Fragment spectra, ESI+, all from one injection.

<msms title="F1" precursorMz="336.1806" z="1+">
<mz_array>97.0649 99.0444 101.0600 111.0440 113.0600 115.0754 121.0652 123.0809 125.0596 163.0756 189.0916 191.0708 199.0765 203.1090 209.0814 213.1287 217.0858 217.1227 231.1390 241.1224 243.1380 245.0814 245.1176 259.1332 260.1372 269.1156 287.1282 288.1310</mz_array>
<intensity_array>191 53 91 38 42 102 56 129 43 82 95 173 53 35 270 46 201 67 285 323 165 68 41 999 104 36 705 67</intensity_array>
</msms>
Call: Ion C18H26NO5+, likely [M+NH4]+ of C18H22O5; structure open. Estimated probability 0.96. Elutes at 5.6 min.
Annotated peaks: 97.0649: C6H9O+; 99.0444: C5H7O2+; 101.0600: C5H9O2+; 113.0600: C6H9O2+; 115.0754: C6H11O2+; 121.0652: C8H9O+; 125.0596: C7H9O2+; 163.0756: C10H11O2+; 189.0916: C12H13O2+; 191.0708: C11H11O3+; 209.0814: C11H13O4+; 213.1287: C15H17O+; 217.0858: C13H13O3+; 217.1227: C14H17O2+; 231.1390: C15H19O2+; 241.1224: C16H17O2+; 243.1380: C16H19O2+; 245.1176: C15H17O3+; 259.1332: C16H19O3+; 287.1282: C17H19O4+

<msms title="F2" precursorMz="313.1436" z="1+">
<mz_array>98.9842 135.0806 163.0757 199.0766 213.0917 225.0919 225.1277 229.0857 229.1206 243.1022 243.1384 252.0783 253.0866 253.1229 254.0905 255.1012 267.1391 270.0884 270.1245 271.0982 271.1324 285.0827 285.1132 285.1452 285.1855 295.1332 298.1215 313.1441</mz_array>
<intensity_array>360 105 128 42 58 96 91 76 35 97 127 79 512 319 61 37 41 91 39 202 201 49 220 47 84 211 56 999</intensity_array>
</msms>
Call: Ion formula C19H21O4+; adduct and structure open. Estimated probability 1.00. Elutes at 5.6 min.
Annotated peaks: 135.0806: C9H11O+; 163.0757: C10H11O2+; 199.0766: C13H11O2+; 213.0917: C14H13O2+; 225.0919: C15H13O2+; 225.1277: C16H17O+; 229.0857: C14H13O3+; 243.1022: C15H15O3+; 243.1384: C16H19O2+; 252.0783: C16H12O3+•; 253.0866: C16H13O3+; 253.1229: C17H17O2+; 255.1012: C16H15O3+; 267.1391: C18H19O2+; 270.0884: C16H14O4+•; 271.0982: C16H15O4+; 271.1324: C17H19O3+; 285.1132: C17H17O4+; 295.1332: C19H19O3+; 298.1215: C18H18O4+•; 313.1441: precursor

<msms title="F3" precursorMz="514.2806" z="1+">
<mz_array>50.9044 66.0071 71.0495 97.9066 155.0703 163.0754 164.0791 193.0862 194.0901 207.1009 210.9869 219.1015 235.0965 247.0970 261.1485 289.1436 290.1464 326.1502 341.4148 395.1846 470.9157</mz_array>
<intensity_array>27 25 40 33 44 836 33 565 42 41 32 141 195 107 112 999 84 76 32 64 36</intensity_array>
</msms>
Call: Unknown. Elutes at 5.7 min.

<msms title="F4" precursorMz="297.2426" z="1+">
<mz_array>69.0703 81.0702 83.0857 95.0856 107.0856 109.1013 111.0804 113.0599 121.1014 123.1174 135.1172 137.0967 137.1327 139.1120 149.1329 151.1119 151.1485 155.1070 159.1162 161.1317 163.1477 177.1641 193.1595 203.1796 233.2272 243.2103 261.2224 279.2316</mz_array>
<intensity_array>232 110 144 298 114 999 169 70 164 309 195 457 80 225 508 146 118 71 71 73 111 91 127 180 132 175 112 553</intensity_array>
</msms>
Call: Ion formula C18H33O3+; adduct and structure open. Estimated probability 1.00. Elutes at 5.7 min.
Annotated peaks: 69.0703: C5H9+; 81.0702: C6H9+; 83.0857: C6H11+; 95.0856: C7H11+; 107.0856: C8H11+; 109.1013: C8H13+; 111.0804: C7H11O+; 113.0599: C6H9O2+; 121.1014: C9H13+; 123.1174: C9H15+; 135.1172: C10H15+; 137.0967: C9H13O+; 137.1327: C10H17+; 139.1120: C9H15O+; 149.1329: C11H17+; 151.1119: C10H15O+; 151.1485: C11H19+; 155.1070: C9H15O2+; 163.1477: C12H19+; 177.1641: C13H21+; 193.1595: C13H21O+; 203.1796: C15H23+; 233.2272: C17H29+; 243.2103: C18H27+; 261.2224: C18H29O+; 279.2316: C18H31O2+

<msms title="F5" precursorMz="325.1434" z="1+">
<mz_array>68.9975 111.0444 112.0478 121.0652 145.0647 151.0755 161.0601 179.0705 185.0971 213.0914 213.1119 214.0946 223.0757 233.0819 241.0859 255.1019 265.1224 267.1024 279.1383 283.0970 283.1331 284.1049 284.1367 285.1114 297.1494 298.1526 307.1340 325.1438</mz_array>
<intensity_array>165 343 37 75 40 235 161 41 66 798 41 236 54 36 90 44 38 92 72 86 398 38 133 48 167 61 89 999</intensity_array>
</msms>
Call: Ion formula C20H21O4+; adduct and structure open. Estimated probability 1.00. Elutes at 5.7 min.
Annotated peaks: 68.9975: C3HO2+; 111.0444: C6H7O2+; 121.0652: C8H9O+; 145.0647: C10H9O+; 151.0755: C9H11O2+; 161.0601: C10H9O2+; 179.0705: C10H11O3+; 185.0971: C13H13O+; 213.0914: C14H13O2+; 223.0757: C15H11O2+; 233.0819: C13H13O4+; 241.0859: C15H13O3+; 255.1019: C16H15O3+; 265.1224: C18H17O2+; 267.1024: C17H15O3+; 279.1383: C19H19O2+; 283.0970: C17H15O4+; 283.1331: C18H19O3+; 285.1114: C17H17O4+; 297.1494: C19H21O3+; 307.1340: C20H19O3+; 325.1438: precursor

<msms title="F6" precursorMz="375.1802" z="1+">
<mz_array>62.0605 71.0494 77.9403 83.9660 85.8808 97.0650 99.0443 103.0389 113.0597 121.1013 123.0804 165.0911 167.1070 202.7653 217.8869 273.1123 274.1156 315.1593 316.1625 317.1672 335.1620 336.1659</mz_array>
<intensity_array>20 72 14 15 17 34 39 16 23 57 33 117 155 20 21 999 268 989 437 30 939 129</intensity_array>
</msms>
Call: Ion C21H27O6+, likely [M+H]+ of C21H26O6; structure open. Estimated probability 0.93. Elutes at 5.7 min.
Annotated peaks: 71.0494: C4H7O+; 121.1013: C9H13+; 165.0911: C10H13O2+; 167.1070: C10H15O2+; 273.1123: C16H17O4+; 315.1593: C19H23O4+

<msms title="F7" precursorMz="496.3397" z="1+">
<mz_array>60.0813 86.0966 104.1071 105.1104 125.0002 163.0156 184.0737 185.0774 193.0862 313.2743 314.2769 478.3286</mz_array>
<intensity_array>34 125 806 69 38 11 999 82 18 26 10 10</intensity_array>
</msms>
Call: [M+H]+ of LPC 16:0, C24H50NO7P (rule-based lipid annotation). Elutes at 5.7 min.
Annotated peaks: 86.0966: C5H12N+; 104.1071: C5H14NO+; 184.0737: C5H15NO4P+

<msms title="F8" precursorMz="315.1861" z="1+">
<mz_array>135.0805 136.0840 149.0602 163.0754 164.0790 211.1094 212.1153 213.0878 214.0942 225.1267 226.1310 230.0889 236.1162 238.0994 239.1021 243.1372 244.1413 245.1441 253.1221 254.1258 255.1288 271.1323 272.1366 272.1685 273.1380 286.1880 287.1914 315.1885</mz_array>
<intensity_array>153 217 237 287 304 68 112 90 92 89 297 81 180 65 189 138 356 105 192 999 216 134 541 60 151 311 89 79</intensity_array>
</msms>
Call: Unknown. Elutes at 5.7 min.

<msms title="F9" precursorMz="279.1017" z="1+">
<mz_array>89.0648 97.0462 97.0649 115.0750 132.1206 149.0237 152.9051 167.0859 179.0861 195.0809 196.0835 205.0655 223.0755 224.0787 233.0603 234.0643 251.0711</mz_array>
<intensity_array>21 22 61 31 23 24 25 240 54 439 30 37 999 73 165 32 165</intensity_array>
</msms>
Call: Ion formula C18H15O3+; adduct and structure open. Estimated probability 1.00. Elutes at 5.7 min.
Annotated peaks: 97.0649: C6H9O+; 167.0859: C13H11+; 179.0861: C14H11+; 195.0809: C14H11O+; 223.0755: C15H11O2+; 233.0603: C16H9O2+; 251.0711: C16H11O3+

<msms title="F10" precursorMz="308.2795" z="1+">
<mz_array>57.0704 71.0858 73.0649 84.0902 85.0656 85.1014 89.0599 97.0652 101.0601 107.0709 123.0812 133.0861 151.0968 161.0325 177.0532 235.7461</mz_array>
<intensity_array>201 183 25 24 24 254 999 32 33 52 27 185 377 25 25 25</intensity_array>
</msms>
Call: Ion C16H38NO4+, likely [M+NH4]+ of C16H34O4; structure open. Class: Organooxygen compounds. Estimated probability 0.95. Elutes at 5.8 min.
Ranked candidates for C16H34O4 [M+NH4]+: 2-[2-(2-decoxyethoxy)ethoxy]ethanol, CCCCCCCCCCOCCOCCOCCO (0.49); 2-[2-[2-(8-methylnonoxy)ethoxy]ethoxy]ethanol, CC(C)CCCCCCCOCCOCCOCCO (0.14); 2-[2-[2-(3-methylnonoxy)ethoxy]ethoxy]ethanol, CCCCCCC(C)CCOCCOCCOCCO (0.06); 2-[2-[2-(7-methylnonoxy)ethoxy]ethoxy]ethanol, CCC(C)CCCCCCOCCOCCOCCO (0.04); other (0.27)
Annotated peaks: 57.0704: C4H9+; 71.0858: C5H11+; 85.1014: C6H13+; 107.0709: C4H11O3+; 151.0968: C6H15O4+

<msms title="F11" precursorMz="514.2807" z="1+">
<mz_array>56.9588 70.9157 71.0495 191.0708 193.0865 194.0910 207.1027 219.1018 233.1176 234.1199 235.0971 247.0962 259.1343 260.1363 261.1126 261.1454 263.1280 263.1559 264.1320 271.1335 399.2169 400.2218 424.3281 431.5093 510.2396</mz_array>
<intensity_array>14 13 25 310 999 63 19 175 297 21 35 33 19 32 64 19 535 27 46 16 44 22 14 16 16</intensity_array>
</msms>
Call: Unknown. Elutes at 5.8 min.

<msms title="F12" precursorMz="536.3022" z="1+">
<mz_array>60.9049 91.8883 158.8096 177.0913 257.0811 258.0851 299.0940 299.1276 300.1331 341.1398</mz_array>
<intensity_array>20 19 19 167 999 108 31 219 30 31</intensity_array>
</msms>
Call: Unknown. Elutes at 5.8 min.

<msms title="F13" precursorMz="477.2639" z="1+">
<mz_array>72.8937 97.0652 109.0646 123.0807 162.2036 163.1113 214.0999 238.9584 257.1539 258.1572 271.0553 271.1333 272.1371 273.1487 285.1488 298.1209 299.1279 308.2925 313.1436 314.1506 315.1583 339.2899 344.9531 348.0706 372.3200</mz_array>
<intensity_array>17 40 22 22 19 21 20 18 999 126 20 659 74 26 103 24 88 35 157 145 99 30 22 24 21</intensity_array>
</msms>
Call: Unknown. Elutes at 5.8 min.

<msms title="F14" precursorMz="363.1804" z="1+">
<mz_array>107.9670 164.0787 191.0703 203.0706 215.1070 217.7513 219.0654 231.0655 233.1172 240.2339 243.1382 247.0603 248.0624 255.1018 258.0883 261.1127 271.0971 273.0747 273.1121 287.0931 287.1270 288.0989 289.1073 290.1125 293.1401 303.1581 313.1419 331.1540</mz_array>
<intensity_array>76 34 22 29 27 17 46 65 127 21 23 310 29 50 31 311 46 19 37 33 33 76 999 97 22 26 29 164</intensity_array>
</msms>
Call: Ion C20H27O6+, likely [M+H]+ of C20H26O6; structure open. Estimated probability 0.96. Elutes at 5.8 min.
Annotated peaks: 219.0654: C12H11O4+; 231.0655: C13H11O4+; 233.1172: C14H17O3+; 247.0603: C13H11O5+; 261.1127: C15H17O4+; 289.1073: C16H17O5+; 331.1540: C19H23O5+

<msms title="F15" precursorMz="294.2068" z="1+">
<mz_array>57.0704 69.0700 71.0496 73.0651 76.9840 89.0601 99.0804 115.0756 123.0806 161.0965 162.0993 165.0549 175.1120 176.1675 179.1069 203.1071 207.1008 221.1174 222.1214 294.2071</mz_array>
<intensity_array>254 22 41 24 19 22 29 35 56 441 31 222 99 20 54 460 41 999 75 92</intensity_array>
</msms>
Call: Ion formula C17H28NO3+; adduct and structure open. Estimated probability 1.00. Elutes at 5.8 min.
Annotated peaks: 57.0704: C4H9+; 71.0496: C4H7O+; 161.0965: C11H13O+; 165.0549: C9H9O3+; 175.1120: C12H15O+; 179.1069: C11H15O2+; 221.1174: C13H17O3+; 294.2071: precursor

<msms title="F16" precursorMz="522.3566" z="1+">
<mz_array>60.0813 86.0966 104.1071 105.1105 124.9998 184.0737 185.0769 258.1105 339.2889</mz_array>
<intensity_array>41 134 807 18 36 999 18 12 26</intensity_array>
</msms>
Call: Lipid: LPC 18:1 (C26H52NO7P, [M+H]+). Elutes at 5.8 min.
Annotated peaks: 60.0813: C3H10N+; 86.0966: C5H12N+; 104.1071: C5H14NO+; 184.0737: C5H15NO4P+

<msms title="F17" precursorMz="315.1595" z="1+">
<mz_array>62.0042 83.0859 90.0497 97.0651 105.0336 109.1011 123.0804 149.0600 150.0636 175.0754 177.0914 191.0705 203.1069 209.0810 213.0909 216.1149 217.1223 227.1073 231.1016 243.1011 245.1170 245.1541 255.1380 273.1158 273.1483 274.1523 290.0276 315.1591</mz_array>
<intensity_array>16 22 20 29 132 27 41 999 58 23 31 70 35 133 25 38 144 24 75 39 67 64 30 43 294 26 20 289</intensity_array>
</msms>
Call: Ion formula C19H23O4+; adduct and structure open. Estimated probability 0.96. Elutes at 5.9 min.
Annotated peaks: 105.0336: C7H5O+; 149.0600: C9H9O2+; 191.0705: C11H11O3+; 209.0810: C11H13O4+; 217.1223: C14H17O2+; 231.1016: C14H15O3+; 245.1170: C15H17O3+; 245.1541: C16H21O2+; 273.1483: C17H21O3+; 315.1591: precursor

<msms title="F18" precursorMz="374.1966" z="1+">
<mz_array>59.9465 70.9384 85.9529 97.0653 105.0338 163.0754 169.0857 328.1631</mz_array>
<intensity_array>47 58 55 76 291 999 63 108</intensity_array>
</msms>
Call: Ion formula C21H28NO5+; adduct and structure open. Estimated probability 0.94. Elutes at 6.0 min.
Annotated peaks: 97.0653: C6H9O+; 105.0338: C7H5O+; 163.0754: C10H11O2+; 169.0857: C9H13O3+

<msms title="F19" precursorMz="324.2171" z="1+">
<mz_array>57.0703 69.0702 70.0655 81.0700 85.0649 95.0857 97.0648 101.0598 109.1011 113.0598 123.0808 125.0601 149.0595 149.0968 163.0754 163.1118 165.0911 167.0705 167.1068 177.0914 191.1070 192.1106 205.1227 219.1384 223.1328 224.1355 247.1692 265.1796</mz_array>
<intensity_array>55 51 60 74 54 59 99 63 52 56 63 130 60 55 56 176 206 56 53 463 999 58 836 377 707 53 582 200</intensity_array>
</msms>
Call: Ion formula C18H30NO4+; adduct and structure open. Estimated probability 1.00. Elutes at 6.0 min.
Annotated peaks: 57.0703: C4H9+; 69.0702: C5H9+; 81.0700: C6H9+; 85.0649: C5H9O+; 95.0857: C7H11+; 97.0648: C6H9O+; 101.0598: C5H9O2+; 109.1011: C8H13+; 113.0598: C6H9O2+; 125.0601: C7H9O2+; 149.0595: C9H9O2+; 149.0968: C10H13O+; 163.0754: C10H11O2+; 163.1118: C11H15O+; 165.0911: C10H13O2+; 167.0705: C9H11O3+; 167.1068: C10H15O2+; 177.0914: C11H13O2+; 191.1070: C12H15O2+; 205.1227: C13H17O2+; 219.1384: C14H19O2+; 223.1328: C13H19O3+; 247.1692: C16H23O2+; 265.1796: C16H25O3+

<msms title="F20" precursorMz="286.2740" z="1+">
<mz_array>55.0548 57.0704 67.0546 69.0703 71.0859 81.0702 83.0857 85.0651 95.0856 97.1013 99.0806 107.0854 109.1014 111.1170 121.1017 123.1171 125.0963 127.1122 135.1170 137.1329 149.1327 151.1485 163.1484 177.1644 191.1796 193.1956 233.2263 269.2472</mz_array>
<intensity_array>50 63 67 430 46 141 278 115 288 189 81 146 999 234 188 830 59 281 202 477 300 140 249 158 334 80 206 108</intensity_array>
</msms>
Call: Ion C17H36NO2+, likely [M+NH4]+ of C17H32O2; structure open. Estimated probability 0.97. Elutes at 6.0 min.
Annotated peaks: 55.0548: C4H7+; 57.0704: C4H9+; 67.0546: C5H7+; 69.0703: C5H9+; 71.0859: C5H11+; 81.0702: C6H9+; 83.0857: C6H11+; 85.0651: C5H9O+; 95.0856: C7H11+; 97.1013: C7H13+; 99.0806: C6H11O+; 107.0854: C8H11+; 109.1014: C8H13+; 111.1170: C8H15+; 121.1017: C9H13+; 123.1171: C9H15+; 125.0963: C8H13O+; 127.1122: C8H15O+; 135.1170: C10H15+; 137.1329: C10H17+; 149.1327: C11H17+; 151.1485: C11H19+; 191.1796: C14H23+; 193.1956: C14H25+; 233.2263: C17H29+; 269.2472: C17H33O2+

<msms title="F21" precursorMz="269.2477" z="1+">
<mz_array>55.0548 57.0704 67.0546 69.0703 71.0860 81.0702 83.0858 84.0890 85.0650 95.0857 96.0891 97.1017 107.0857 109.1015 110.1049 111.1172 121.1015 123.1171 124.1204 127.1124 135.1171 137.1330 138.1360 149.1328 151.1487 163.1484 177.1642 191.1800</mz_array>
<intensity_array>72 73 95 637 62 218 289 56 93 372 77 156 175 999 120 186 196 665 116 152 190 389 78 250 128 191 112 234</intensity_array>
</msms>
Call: Ion C17H33O2+, likely [M+H]+ of C17H32O2; structure open. Estimated probability 0.86. Elutes at 6.1 min.
Ranked candidates for C17H32O2 [M+H]+: CC(O)CC1C(C)(O)CCC2C(C)(C)CCCC21C (0.16); other (0.84)
Annotated peaks: 55.0548: C4H7+; 57.0704: C4H9+; 67.0546: C5H7+; 69.0703: C5H9+; 71.0860: C5H11+; 81.0702: C6H9+; 83.0858: C6H11+; 85.0650: C5H9O+; 95.0857: C7H11+; 97.1017: C7H13+; 107.0857: C8H11+; 109.1015: C8H13+; 111.1172: C8H15+; 121.1015: C9H13+; 123.1171: C9H15+; 127.1124: C8H15O+; 135.1171: C10H15+; 137.1330: C10H17+; 151.1487: C11H19+; 191.1800: C14H23+

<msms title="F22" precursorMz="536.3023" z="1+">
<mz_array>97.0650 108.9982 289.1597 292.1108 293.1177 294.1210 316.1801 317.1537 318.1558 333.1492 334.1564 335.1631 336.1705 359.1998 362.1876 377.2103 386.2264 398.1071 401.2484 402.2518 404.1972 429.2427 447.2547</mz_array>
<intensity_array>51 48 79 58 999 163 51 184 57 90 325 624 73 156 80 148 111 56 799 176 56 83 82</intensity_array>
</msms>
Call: No annotation. Elutes at 6.1 min.

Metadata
Organism: Homo sapiens
Acquired on: Q Exactive
Treatment: peroxymonosulfate bleaching
Material: tooth crown (enamel and dentin)
Method: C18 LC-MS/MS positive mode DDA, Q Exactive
Study: phase 3 300 human teeth samples
MassIVE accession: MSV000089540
